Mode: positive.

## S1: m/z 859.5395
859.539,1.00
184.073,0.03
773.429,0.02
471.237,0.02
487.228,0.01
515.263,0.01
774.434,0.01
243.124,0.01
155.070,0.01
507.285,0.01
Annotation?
No confident match or formula. tR 376 s.

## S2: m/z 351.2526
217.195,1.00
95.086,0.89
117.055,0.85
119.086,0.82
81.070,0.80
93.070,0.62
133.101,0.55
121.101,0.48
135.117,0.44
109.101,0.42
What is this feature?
Fragments: 217.195 C16H25+, 95.086 C7H11+. Composition C21H35O4+; not identified further. Estimated probability 1.00. tR 378 s.

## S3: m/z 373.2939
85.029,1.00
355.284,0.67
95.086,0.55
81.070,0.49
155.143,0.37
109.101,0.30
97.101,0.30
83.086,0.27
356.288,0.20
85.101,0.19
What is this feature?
Fragments: 355.284 C21H39O4+, 155.143 C10H19O+, 109.101 C8H13+, 95.086 C7H11+, 85.029 C4H5O2+, 81.070 C6H9+. Composition C21H41O5+; not identified further. Estimated probability 1.00. tR 380 s.

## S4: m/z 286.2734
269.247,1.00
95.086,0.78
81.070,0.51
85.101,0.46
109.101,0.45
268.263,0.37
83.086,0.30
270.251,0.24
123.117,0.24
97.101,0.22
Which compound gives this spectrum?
Assigned ions: 269.247 C17H33O2+, 268.263 C17H34NO+, 109.101 C8H13+, 95.086 C7H11+, 85.101 C6H13+, 81.070 C6H9+. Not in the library, but it fragments like Heptadecanoyl Ethanolamide (CCCCCCCCCCCCCCCCC(=O)NCCO) offset by -28.0313 = -C2H4. So [M+H]+ of C17H35NO2. Reads as C2H4 fewer (chain two carbons shorter). The formula is firmer than the structure. tR 384 s.

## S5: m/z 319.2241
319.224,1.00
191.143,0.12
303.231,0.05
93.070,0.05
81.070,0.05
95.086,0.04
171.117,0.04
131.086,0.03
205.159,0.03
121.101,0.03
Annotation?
Composition C18H32NaO3+; not identified further. Another ion of the same compound would help confirm this. Estimated probability 0.98. tR 385 s.

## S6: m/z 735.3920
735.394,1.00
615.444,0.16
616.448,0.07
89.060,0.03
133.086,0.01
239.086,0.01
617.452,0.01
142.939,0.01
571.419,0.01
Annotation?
Unknown. tR 386 s.

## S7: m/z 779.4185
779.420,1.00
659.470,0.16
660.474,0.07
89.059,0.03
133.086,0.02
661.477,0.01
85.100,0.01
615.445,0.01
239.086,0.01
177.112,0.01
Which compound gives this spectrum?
No confident match or formula. tR 387 s.

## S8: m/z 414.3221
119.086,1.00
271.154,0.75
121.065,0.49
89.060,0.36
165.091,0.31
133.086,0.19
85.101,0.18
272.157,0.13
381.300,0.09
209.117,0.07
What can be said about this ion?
Fragment formulas: 271.154 C14H23O5+, 121.065 C8H9O+, 119.086 C9H11+. Likely formula C23H40O5 ([M+NH4]+, ion C23H44NO5+). Estimated probability 0.97. tR 387 s.
Possible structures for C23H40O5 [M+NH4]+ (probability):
nonoxynol 4, CCCCCCCCCc1ccc(OCCOCCOCCOCCO)cc1 (0.08)
CCCCCCC(C)(C)c1ccc(OCCOCCOCCOCCO)cc1 (0.05)
something else (0.87)

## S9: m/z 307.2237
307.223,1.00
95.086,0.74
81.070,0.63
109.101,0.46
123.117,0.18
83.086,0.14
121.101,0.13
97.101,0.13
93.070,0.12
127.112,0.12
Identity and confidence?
Composition C17H32NaO3+; not identified further. Another ion of the same compound would help confirm this. Estimated probability 0.92. tR 387 s.

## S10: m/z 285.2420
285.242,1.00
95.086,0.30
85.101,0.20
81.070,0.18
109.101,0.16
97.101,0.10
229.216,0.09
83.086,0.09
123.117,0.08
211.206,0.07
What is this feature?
Assigned ions: 95.086 C7H11+, 85.101 C6H13+, 81.070 C6H9+. Composition C17H33O3+; not identified further. Estimated probability 1.00. tR 388 s.

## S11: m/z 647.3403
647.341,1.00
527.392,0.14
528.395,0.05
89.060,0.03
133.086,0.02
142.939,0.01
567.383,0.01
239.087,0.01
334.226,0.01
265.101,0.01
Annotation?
Unassigned. tR 389 s.

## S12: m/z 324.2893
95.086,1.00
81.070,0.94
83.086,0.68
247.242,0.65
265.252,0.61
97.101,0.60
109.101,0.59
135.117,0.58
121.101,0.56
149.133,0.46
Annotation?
Assigned ions: 95.086 C7H11+, 81.070 C6H9+. Composition C20H38NO2+; not identified further. Estimated probability 0.98. tR 390 s.

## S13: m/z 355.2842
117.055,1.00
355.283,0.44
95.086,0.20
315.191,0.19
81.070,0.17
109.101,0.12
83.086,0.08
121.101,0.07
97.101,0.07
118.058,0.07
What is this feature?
Peaks explained: 117.055 C5H9O3+, 109.101 C8H13+, 95.086 C7H11+, 81.070 C6H9+. Composition C21H39O4+; not identified further. Estimated probability 0.99. tR 392 s.

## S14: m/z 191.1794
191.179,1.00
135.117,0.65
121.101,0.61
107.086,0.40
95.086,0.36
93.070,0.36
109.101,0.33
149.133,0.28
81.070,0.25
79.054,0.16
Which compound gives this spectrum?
Peaks explained: 109.101 C8H13+, 107.086 C8H11+, 95.086 C7H11+, 93.070 C7H9+, 81.070 C6H9+, 79.054 C6H7+. Composition C14H23+; not identified further. Estimated probability 1.00. tR 395 s.

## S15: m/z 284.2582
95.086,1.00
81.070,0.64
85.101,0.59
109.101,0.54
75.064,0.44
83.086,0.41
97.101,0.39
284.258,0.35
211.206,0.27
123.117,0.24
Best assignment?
Fragments: 95.086 C7H11+, 85.101 C6H13+, 81.070 C6H9+. Composition C17H34NO2+; not identified further. Estimated probability 0.99. tR 396 s.

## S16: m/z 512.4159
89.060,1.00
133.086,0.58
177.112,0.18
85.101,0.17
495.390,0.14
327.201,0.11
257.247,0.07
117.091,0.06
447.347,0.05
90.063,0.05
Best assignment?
Fragments: 177.112 C8H17O4+, 133.086 C6H13O3+, 89.060 C4H9O2+, 85.101 C6H13+. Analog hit: Polidocanol | CCCCCCCCCCCCOCCOCCOCCOCCOCCOCCOCCOCCOCCO | [M+NH4]+ | delta -88.0524 | -C4H8O2. Ion C26H58NO8+, neutral C26H54O8. The link is tentative. tR 396 s.

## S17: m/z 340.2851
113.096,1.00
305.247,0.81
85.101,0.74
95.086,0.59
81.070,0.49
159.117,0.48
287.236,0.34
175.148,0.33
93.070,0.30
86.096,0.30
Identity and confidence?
Main product ions: 305.247 C20H33O2+, 159.117 C12H15+, 113.096 C7H13O+, 95.086 C7H11+, 85.101 C6H13+, 81.070 C6H9+. Composition C20H38NO3+; not identified further. Estimated probability 1.00. tR 396 s.

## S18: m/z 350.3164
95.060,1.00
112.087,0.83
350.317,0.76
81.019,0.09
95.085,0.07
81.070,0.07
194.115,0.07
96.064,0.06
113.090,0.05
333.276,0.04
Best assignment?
Fragment formulas: 112.087 C5H10N3+, 95.085 C7H11+, 95.060 C5H7N2+, 81.070 C6H9+. Likely formula C21H39N3O ([M+H]+, ion C21H40N3O+). Likely class: Fatty Acyls. Estimated probability 0.96. tR 397 s.

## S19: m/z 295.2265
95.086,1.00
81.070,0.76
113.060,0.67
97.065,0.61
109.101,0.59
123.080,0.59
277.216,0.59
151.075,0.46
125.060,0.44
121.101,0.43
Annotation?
Fragments: 113.060 C6H9O2+, 95.086 C7H11+, 81.070 C6H9+. Composition C18H31O3+; not identified further. Estimated probability 0.98. tR 397 s.

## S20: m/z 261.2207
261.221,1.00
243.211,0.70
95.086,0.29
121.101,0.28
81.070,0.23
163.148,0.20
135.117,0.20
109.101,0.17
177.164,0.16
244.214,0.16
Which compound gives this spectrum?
Fragment formulas: 243.211 C18H27+, 95.086 C7H11+. Composition C18H29O+; not identified further. Likely class: Fatty Acyls. Estimated probability 1.00. tR 398 s.

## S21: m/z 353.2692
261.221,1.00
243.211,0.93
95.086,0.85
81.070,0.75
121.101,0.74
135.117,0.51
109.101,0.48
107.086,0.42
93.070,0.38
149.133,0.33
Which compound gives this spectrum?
Main product ions: 261.221 C18H29O+, 243.211 C18H27+, 95.086 C7H11+. Lipid MG 18:3 (C21H36O4, [M+H]+); chains and positions are not fixed. Estimated probability 0.91. tR 398 s.

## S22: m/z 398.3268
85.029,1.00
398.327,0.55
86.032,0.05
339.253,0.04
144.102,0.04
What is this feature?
Fragments: 339.253 C20H35O4+, 85.029 C4H5O2+. Likely formula C23H44NO4 ([M]+, ion C23H44NO4+). Likely class: Fatty Acyls. Estimated probability 1.00. tR 398 s.

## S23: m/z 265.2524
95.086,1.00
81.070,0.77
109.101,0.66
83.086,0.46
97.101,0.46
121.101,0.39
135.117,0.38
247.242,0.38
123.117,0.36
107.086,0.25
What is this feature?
Unassigned. tR 400 s.

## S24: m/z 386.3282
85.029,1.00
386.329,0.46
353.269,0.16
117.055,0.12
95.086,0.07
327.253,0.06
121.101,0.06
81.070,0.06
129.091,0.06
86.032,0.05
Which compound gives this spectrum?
Peaks explained: 117.055 C5H9O3+, 85.029 C4H5O2+. [M+H]+ of CAR 15:0, C22H43NO4 (rule-based lipid annotation). Branching and the place of the chain on the backbone are not determined. tR 403 s.

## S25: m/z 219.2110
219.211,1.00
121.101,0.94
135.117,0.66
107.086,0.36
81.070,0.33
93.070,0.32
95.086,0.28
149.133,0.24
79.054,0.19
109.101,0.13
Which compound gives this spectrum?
Fragments: 107.086 C8H11+, 93.070 C7H9+, 81.070 C6H9+. Composition C16H27+; not identified further. Possibly formed in the source. Estimated probability 1.00. tR 406 s.

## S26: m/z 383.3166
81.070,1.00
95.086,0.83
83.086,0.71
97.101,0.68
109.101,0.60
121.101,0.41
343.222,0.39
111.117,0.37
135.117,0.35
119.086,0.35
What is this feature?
Peaks explained: 95.086 C7H11+, 81.070 C6H9+. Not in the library, but it fragments like MG 18:2 offset by +28.0313 = +C2H4. Ion C23H43O4+, neutral C23H42O4. The formula is firmer than the structure. tR 407 s.

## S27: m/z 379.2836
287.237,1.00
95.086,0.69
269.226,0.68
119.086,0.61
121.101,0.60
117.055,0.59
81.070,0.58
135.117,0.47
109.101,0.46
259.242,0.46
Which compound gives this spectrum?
Fragment formulas: 287.237 C20H31O+, 269.226 C20H29+, 119.086 C9H11+, 117.055 C5H9O3+, 95.086 C7H11+, 81.070 C6H9+. Lipid MG 20:4 (C23H38O4, [M+H]+); chains and positions are not fixed. Estimated probability 0.93. tR 407 s.

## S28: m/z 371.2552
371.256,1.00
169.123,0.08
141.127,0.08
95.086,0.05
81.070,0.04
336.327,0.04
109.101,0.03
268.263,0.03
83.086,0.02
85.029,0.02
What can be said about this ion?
Composition C22H36NaO3+; not identified further. Another ion of the same compound would help confirm this. Estimated probability 0.95. tR 411 s.

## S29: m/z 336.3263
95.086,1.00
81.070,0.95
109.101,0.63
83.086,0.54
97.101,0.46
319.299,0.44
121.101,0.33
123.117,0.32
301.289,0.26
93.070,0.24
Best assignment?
Composition C22H42NO+; not identified further. Estimated probability 0.99. tR 411 s.

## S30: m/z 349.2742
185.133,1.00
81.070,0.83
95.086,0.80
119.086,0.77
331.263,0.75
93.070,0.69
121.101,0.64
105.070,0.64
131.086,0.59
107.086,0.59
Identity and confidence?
Main product ions: 331.263 C22H35O2+, 185.133 C14H17+, 119.086 C9H11+, 95.086 C7H11+, 93.070 C7H9+, 81.070 C6H9+. Composition C22H37O3+; not identified further. Estimated probability 0.97. tR 411 s.

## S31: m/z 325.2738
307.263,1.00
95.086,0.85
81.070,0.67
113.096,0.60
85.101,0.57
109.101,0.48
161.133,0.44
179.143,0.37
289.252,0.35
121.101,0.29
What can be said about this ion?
Fragments: 307.263 C20H35O2+, 113.096 C7H13O+, 95.086 C7H11+, 81.070 C6H9+. Composition C20H37O3+; not identified further. Estimated probability 0.96. tR 413 s.

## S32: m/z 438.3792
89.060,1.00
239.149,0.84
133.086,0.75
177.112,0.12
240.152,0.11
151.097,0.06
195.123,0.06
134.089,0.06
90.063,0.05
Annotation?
Fragments: 239.149 C10H23O6+, 195.123 C8H19O5+, 151.097 C6H15O4+. Likely formula C23H48O6 ([M+NH4]+, ion C23H52NO6+). Likely class: Organooxygen compounds. Estimated probability 0.90. tR 415 s.
Possible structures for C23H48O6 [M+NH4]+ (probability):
2-[2-[2-[2-(2-tridecoxyethoxy)ethoxy]ethoxy]ethoxy]ethanol, CCCCCCCCCCCCCOCCOCCOCCOCCOCCO (0.13)
CCCCCCCCCCCC(C)OCCOCCOCCOCCOCCO (in silico) (0.08)
CCCCCCCC(CCCCC)OCCOCCOCCOCCOCCO (0.03)
something else (0.76)

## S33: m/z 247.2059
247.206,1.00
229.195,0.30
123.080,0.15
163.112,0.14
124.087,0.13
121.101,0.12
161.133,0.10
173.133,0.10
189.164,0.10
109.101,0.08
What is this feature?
Assigned ions: 229.195 C17H25+, 189.164 C14H21+, 173.133 C13H17+, 163.112 C11H15O+, 161.133 C12H17+, 123.080 C8H11O+. Composition C17H27O+; not identified further. Likely class: Prenol lipids. Estimated probability 1.00. tR 417 s.
Possible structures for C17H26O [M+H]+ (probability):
Acetylcedrene, CC(=O)C1=C(C)C2CC3(C1)C(C)CCC3C2(C)C (0.09)
C=C1CCC23CC1C(C)(C)C2C(C(C)=O)CC3C (0.04)
something else (0.87)

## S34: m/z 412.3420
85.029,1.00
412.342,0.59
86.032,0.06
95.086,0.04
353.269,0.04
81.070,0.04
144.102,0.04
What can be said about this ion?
Level 3: CAR 17:1 | C24H45NO4 | [M+H]+. Double-bond position and branching are not determined. tR 420 s.

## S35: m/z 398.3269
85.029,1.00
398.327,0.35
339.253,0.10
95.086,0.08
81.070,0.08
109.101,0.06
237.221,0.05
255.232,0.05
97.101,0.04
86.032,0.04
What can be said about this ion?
Fragments: 339.253 C20H35O4+, 95.086 C7H11+, 85.029 C4H5O2+, 81.070 C6H9+. Level 3: CAR 16:1 | C23H43NO4 | [M+H]+. The chain is known only by its carbons and double bonds. tR 421 s.

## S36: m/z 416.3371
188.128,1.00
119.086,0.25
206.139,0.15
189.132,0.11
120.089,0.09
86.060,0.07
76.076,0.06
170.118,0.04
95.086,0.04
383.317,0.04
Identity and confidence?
Fragments: 206.139 C9H20NO4+, 188.128 C9H18NO3+, 119.086 C9H11+, 86.060 C4H8NO+. Likely formula C23H45NO5 ([M+H]+, ion C23H46NO5+). Likely class: Fatty Acyls. Estimated probability 0.92. tR 421 s.
Possible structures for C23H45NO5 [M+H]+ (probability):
CCCCCCCCCCCCCC(=O)OCCCNC(=O)C(O)C(C)(C)CO (in silico) (0.14)
something else (0.86)

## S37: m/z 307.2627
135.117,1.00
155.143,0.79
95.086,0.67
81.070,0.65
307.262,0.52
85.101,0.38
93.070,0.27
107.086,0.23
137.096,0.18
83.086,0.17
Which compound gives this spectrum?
Composition C20H35O2+; not identified further. Estimated probability 0.98. tR 422 s.

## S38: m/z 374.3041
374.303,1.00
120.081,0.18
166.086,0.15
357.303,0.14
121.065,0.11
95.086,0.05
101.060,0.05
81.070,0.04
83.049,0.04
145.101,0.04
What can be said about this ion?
Composition C22H41NNaO2+; not identified further. Another ion of the same compound would help confirm this. Estimated probability 0.94. tR 422 s.

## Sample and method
The study covers: Homo sapiens, Propionibacterium acnes
Instrument: Q Exactive
Preparation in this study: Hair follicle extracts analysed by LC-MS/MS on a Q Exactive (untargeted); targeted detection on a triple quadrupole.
Material: hair follicle extract
Project: hair follicles propimycin detection
Keywords: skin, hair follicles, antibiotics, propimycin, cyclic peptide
